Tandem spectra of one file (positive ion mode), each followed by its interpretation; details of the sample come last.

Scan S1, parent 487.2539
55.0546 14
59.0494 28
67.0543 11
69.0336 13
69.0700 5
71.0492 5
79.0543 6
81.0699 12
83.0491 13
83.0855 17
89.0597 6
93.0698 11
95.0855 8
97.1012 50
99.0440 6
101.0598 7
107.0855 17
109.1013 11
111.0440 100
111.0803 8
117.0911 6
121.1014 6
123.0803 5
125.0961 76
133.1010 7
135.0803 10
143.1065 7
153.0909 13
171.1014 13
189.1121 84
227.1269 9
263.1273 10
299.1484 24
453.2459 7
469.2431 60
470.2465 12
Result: Ion formula probably C24H39O10+. Estimated probability 0.56. Retention time: 320 s.
Peak assignments: 55.0546 C4H7+; 59.0494 C3H7O+; 67.0543 C5H7+; 69.0336 C4H5O+; 69.0700 C5H9+; 71.0492 C4H7O+; 79.0543 C6H7+; 81.0699 C6H9+; 83.0491 C5H7O+; 83.0855 C6H11+; 89.0597 C4H9O2+; 93.0698 C7H9+; 95.0855 C7H11+; 97.1012 C7H13+; 99.0440 C5H7O2+; 101.0598 C5H9O2+; 107.0855 C8H11+; 109.1013 C8H13+; 111.0440 C6H7O2+; 111.0803 C7H11O+; 117.0911 C6H13O2+; 121.1014 C9H13+; 123.0803 C8H11O+; 125.0961 C8H13O+; 133.1010 C10H13+; 135.0803 C9H11O+; 143.1065 C8H15O2+; 153.0909 C9H13O2+; 171.1014 C9H15O3+; 189.1121 C9H17O4+; 227.1269 C12H19O4+; 263.1273 C15H19O4+; 299.1484 C15H23O6+ (loss of C9H16O4); 469.2431 C24H37O9+ (loss of H2O)

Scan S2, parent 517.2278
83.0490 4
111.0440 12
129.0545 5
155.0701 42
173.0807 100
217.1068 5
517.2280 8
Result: Ion formula probably C24H37O12+. Estimated probability 0.81. Retention time: 320 s.
Peak assignments: 83.0490 C5H7O+; 111.0440 C6H7O2+; 129.0545 C6H9O3+; 155.0701 C8H11O3+; 173.0807 C8H13O4+; 217.1068 C10H17O5+; 517.2280 C24H37O12+ precursor

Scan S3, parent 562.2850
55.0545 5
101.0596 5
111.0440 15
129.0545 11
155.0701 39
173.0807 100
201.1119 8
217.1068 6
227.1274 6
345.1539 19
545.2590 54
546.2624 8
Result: Ion C26H44NO12+, likely [M+NH4]+ of C26H40O12; structure open. Estimated probability 0.77. Retention time: 345 s.
Peak assignments: 55.0545 C4H7+; 101.0596 C5H9O2+; 111.0440 C6H7O2+; 129.0545 C6H9O3+; 155.0701 C8H11O3+; 173.0807 C8H13O4+; 201.1119 C10H17O4+; 217.1068 C10H17O5+; 227.1274 C12H19O4+; 345.1539 C16H25O8+; 545.2590 C26H41O12+ (loss of NH3)

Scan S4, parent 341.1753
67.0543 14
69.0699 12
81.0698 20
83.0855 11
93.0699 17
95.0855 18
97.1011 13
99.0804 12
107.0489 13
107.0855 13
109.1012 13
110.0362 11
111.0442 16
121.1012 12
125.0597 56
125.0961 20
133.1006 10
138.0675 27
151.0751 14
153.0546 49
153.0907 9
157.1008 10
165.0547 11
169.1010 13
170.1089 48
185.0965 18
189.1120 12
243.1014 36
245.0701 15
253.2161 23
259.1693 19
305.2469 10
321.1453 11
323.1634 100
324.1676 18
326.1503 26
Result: Ion formula C21H25O4+; adduct and structure open. Estimated probability 1.00. Retention time: 351 s.
Peak assignments: 67.0543 C5H7+; 69.0699 C5H9+; 81.0698 C6H9+; 83.0855 C6H11+; 93.0699 C7H9+; 95.0855 C7H11+; 97.1011 C7H13+; 99.0804 C6H11O+; 107.0489 C7H7O+; 107.0855 C8H11+; 109.1012 C8H13+; 110.0362 C6H6O2+•; 111.0442 C6H7O2+; 121.1012 C9H13+; 125.0597 C7H9O2+; 125.0961 C8H13O+; 133.1006 C10H13+; 138.0675 C8H10O2+•; 151.0751 C9H11O2+ (loss of C12H14O2); 153.0546 C8H9O3+ (loss of C13H16O); 153.0907 C9H13O2+ (loss of C12H12O2); 157.1008 C12H13+ (loss of C9H12O4); 165.0547 C9H9O3+ (loss of C12H16O); 169.1010 C13H13+ (loss of C8H12O4); 170.1089 C13H14+•; 185.0965 C13H13O+ (loss of C8H12O3); 189.1120 C9H17O4+ (loss of C12H8); 243.1014 C15H15O3+ (loss of C6H10O); 259.1693 C17H23O2+ (loss of C4H2O2); 323.1634 C21H23O3+ (loss of H2O); 326.1503 C20H22O4+•

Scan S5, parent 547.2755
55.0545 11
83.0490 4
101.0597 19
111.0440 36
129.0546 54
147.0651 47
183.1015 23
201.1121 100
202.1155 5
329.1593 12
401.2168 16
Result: Ion C26H43O12+, likely [M+H]+ of C26H42O12; structure open. Estimated probability 0.85. Retention time: 312 s.
Peak assignments: 55.0545 C4H7+; 83.0490 C5H7O+; 101.0597 C5H9O2+; 111.0440 C6H7O2+; 129.0546 C6H9O3+; 147.0651 C6H11O4+; 183.1015 C10H15O3+; 201.1121 C10H17O4+; 329.1593 C16H25O7+; 401.2168 C20H33O8+ (loss of C6H10O4)
Candidates for C26H42O12 [M+H]+, with the chance of each: 16% O=C(O)CCCCC(=O)OCCCCOC(=O)CCCCC(=O)OCCCCOC(=O)CCCCC(=O)O (in silico); 84% not listed

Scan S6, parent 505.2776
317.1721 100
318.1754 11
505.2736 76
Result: Unknown. Retention time: 340 s.

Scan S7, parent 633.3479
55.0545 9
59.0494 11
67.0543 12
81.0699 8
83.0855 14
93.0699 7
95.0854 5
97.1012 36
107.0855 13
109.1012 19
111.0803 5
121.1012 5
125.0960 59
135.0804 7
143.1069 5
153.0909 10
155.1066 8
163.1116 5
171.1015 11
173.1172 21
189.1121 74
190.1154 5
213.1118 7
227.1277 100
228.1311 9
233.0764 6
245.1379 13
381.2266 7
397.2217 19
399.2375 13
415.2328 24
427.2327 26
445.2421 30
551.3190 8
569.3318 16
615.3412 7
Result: Ion formula probably C31H53O13+. Another ion of the same compound would help confirm this. Estimated probability 0.86. Retention time: 334 s.
Peak assignments: 55.0545 C4H7+; 59.0494 C3H7O+; 67.0543 C5H7+; 81.0699 C6H9+; 83.0855 C6H11+; 93.0699 C7H9+; 95.0854 C7H11+; 97.1012 C7H13+; 107.0855 C8H11+; 109.1012 C8H13+; 111.0803 C7H11O+; 121.1012 C9H13+; 125.0960 C8H13O+; 135.0804 C9H11O+; 143.1069 C8H15O2+; 153.0909 C9H13O2+; 155.1066 C9H15O2+; 163.1116 C11H15O+; 171.1015 C9H15O3+; 173.1172 C9H17O3+; 189.1121 C9H17O4+; 213.1118 C11H17O4+; 227.1277 C12H19O4+; 245.1379 C12H21O5+; 381.2266 C21H33O6+; 397.2217 C21H33O7+; 399.2375 C21H35O7+; 415.2328 C21H35O8+; 427.2327 C22H35O8+; 445.2421 C22H37O9+ (loss of C9H16O4); 569.3318 C30H49O10+ (loss of CH2O2 + H2O)

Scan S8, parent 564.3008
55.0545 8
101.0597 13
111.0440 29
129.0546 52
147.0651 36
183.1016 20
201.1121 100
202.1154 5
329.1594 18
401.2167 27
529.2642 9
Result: Ion C26H46NO12+, likely [M+NH4]+ of C26H42O12; structure open. Estimated probability 0.98. Retention time: 313 s.
Peak assignments: 55.0545 C4H7+; 101.0597 C5H9O2+; 111.0440 C6H7O2+; 129.0546 C6H9O3+; 147.0651 C6H11O4+; 183.1016 C10H15O3+; 201.1121 C10H17O4+; 329.1594 C16H25O7+; 401.2167 C20H33O8+ (loss of C6H13NO4); 529.2642 C26H41O11+ (loss of H2O + NH3)
Candidates for C26H42O12 [M+NH4]+, with the chance of each: 18% O=C(O)CCCCC(=O)OCCCCOC(=O)CCCCC(=O)OCCCCOC(=O)CCCCC(=O)O (in silico); 82% not listed

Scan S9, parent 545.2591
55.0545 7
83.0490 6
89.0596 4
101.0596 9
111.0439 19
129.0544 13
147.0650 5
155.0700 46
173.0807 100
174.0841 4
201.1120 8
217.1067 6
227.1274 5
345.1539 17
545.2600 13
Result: Ion formula probably C26H41O12+. Estimated probability 0.60. Possibly an in-source product of S3. Retention time: 345 s.
Peak assignments: 55.0545 C4H7+; 83.0490 C5H7O+; 89.0596 C4H9O2+; 101.0596 C5H9O2+; 111.0439 C6H7O2+; 129.0544 C6H9O3+; 147.0650 C6H11O4+; 155.0700 C8H11O3+; 173.0807 C8H13O4+; 201.1120 C10H17O4+; 217.1067 C10H17O5+; 227.1274 C12H19O4+; 345.1539 C16H25O8+; 545.2600 C26H41O12+ precursor

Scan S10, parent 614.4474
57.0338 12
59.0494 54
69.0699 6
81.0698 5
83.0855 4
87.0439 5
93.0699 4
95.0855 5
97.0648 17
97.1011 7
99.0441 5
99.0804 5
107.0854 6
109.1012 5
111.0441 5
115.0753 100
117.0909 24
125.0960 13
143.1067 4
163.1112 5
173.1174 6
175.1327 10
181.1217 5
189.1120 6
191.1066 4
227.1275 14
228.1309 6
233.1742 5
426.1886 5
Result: Ion C30H64NO11+, likely [M+NH4]+ of C30H60O11; structure open. Likely class: Organooxygen compounds. Estimated probability 0.93. Retention time: 343 s.
Peak assignments: 57.0338 C3H5O+; 59.0494 C3H7O+; 69.0699 C5H9+; 81.0698 C6H9+; 83.0855 C6H11+; 87.0439 C4H7O2+; 93.0699 C7H9+; 95.0855 C7H11+; 97.0648 C6H9O+; 97.1011 C7H13+; 99.0441 C5H7O2+; 99.0804 C6H11O+; 107.0854 C8H11+; 109.1012 C8H13+; 111.0441 C6H7O2+; 115.0753 C6H11O2+; 117.0909 C6H13O2+; 125.0960 C8H13O+; 143.1067 C8H15O2+; 163.1112 C11H15O+; 173.1174 C9H17O3+; 175.1327 C9H19O3+; 181.1217 C11H17O2+; 189.1120 C9H17O4+; 191.1066 C12H15O2+; 227.1275 C12H19O4+; 233.1742 C12H25O4+
Candidates for C30H60O11 [M+NH4]+, with the chance of each: 10% CC(O)COC(C)COC(C)COC(C)COC(C)COC(C)COC(C)COC(C)COC(C)COCC1CO1 (in silico); 90% not listed

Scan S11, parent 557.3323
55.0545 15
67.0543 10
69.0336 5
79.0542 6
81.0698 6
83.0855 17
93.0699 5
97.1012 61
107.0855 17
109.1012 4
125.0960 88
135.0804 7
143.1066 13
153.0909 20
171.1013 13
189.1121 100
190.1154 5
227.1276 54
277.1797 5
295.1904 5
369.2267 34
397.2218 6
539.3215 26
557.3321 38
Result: Ion formula C29H49O10+; adduct and structure open. Estimated probability 0.91. Retention time: 341 s.
Peak assignments: 55.0545 C4H7+; 67.0543 C5H7+; 69.0336 C4H5O+; 79.0542 C6H7+; 81.0698 C6H9+; 83.0855 C6H11+; 93.0699 C7H9+; 97.1012 C7H13+; 107.0855 C8H11+; 109.1012 C8H13+; 125.0960 C8H13O+; 135.0804 C9H11O+; 143.1066 C8H15O2+; 153.0909 C9H13O2+; 171.1013 C9H15O3+; 189.1121 C9H17O4+; 227.1276 C12H19O4+; 277.1797 C17H25O3+; 295.1904 C17H27O4+; 369.2267 C20H33O6+ (loss of C9H16O4); 397.2218 C21H33O7+ (loss of C8H16O3); 539.3215 C29H47O9+ (loss of H2O); 557.3321 C29H49O10+ precursor

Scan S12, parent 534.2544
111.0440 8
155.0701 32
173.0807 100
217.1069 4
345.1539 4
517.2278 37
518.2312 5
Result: Ion C24H40NO12+, likely [M+NH4]+ of C24H36O12; structure open. Estimated probability 0.93. Retention time: 320 s.
Peak assignments: 111.0440 C6H7O2+; 155.0701 C8H11O3+; 173.0807 C8H13O4+; 217.1069 C10H17O5+; 345.1539 C16H25O8+ (loss of C8H15NO4); 517.2278 C24H37O12+ (loss of NH3)
Candidates for C24H36O12 [M+NH4]+, with the chance of each: 22% O=C1CCCCC(=O)OCCOC(=O)CCCCC(=O)OCCOC(=O)CCCCC(=O)OCCO1 (in silico); 78% not listed

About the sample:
Source given for the study: built environment
MS platform: Q Exactive
Method: C18 positive ESI Q Exactive Plus
Material: wood surface swab
Setting: office building
Surface location: couch_Rarmrest
Extract: 50% ethanol
Study: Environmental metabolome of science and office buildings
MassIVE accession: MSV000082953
